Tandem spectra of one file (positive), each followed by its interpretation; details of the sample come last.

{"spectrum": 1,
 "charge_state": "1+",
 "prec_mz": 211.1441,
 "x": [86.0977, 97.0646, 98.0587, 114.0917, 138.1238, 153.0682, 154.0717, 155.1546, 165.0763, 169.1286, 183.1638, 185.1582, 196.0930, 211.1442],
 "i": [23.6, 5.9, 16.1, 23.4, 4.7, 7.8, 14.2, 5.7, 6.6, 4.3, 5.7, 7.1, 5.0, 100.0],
 "annotation": ["C5H12N+ (C6H7NO2 lost)", "C6H9O+ (C5H10N2O lost)", "C5H8NO+ (C6H11NO lost)", "C6H12NO+ (C5H7NO lost)", "", "", "", "C9H19N2+ (C2O2 lost)", "", "", "", "", "", "C11H19N2O2+ (precursor)"]}
Annotation: [M+H]+ of C11H18N2O2: Cyclo(proline-leucine), CC(C)CC1NC(=O)C2CCCN2C1=O, or an isomer much like it. (p = 0.95). It comes off at 4.3 min.
Candidates for C11H18N2O2 [M+H]+, with the chance of each: 0.44 Cyclo(proline-leucine), CC(C)CC1NC(=O)C2CCCN2C1=O; 0.05 CCCCC1NC(=O)C2CCCN2C1=O; 0.51 none of these

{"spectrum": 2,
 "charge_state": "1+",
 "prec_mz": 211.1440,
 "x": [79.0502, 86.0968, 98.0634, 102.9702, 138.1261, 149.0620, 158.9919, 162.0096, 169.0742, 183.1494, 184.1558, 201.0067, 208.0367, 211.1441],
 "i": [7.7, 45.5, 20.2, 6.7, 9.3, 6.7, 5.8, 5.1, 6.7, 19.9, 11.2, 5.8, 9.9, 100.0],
 "annotation": ["", "C5H12N+ (C6H7NO2 lost)", "", "", "C9H16N+ (C2H3NO2 lost)", "", "", "", "", "C10H19N2O+ (CO lost)", "", "", "", "C11H19N2O2+ (precursor)"]}
Annotation: C11H19N2O2+; most likely C11H18N2O2 as [M+H]+. No structure assigned. (p = 0.93). It comes off at 4.5 min.
Candidates for C11H18N2O2 [M+H]+, with the chance of each: 0.44 Cyclo(proline-leucine), CC(C)CC1NC(=O)C2CCCN2C1=O; 0.06 CCCCC1NC(=O)C2CCCN2C1=O; 0.50 none of these

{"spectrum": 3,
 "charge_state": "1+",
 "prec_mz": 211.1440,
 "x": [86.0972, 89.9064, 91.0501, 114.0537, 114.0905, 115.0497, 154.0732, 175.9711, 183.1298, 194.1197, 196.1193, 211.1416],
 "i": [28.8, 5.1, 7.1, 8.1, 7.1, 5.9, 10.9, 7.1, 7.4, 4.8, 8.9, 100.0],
 "annotation": ["C5H12N+ (C6H7NO2 lost)", "", "C2H7N2O2+ (C9H12 lost)", "C5H8NO2+ (C6H11N lost)", "C6H12NO+ (C5H7NO lost)", "C4H7N2O2+ (C7H12 lost)", "", "", "", "", "", "C11H19N2O2+ (precursor)"]}
Annotation: C11H19N2O2+; most likely C11H18N2O2 as [M+H]+. No structure assigned. (p = 0.79). It comes off at 5.9 min.

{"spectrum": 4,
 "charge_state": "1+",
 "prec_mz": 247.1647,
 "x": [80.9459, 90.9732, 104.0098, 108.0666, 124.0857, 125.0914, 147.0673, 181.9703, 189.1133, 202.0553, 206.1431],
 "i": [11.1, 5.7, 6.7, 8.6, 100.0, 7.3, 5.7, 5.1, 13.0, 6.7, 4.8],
 "annotation": ["", "", "", "", "C6H10N3+ (C6H9N3 lost)", "", "C7H7N4+ (C5H12N2 lost)", "", "C10H13N4+ (C2H6N2 lost)", "", ""]}
Annotation: Ion formula C12H19N6+; adduct and structure open. (p = 0.92). It comes off at 9.9 min.

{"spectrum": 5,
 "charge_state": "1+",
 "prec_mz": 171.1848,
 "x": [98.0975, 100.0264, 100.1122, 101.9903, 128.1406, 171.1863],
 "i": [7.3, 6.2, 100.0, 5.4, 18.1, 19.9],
 "annotation": ["C6H12N+ (C4H11N lost)", "", "C6H14N+ (C4H9N lost)", "", "", "C10H23N2+ (precursor)"]}
Annotation: C10H23N2+; most likely C10H22N2 as [M+H]+. No structure assigned. (p = 0.91). It comes off at 10.0 min.

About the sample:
Study organism: Escherichia coli
Acquired on: maXis 4G
Study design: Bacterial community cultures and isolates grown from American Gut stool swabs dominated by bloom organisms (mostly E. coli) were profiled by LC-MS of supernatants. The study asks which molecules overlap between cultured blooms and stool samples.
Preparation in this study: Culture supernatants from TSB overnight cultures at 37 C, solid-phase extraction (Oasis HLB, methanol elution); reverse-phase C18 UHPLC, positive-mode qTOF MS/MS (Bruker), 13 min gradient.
Extract: solid-phase extraction, methanol eluate
Material: culture supernatant
Medium: tryptic soy broth
Data set: AMG Bloom Attack
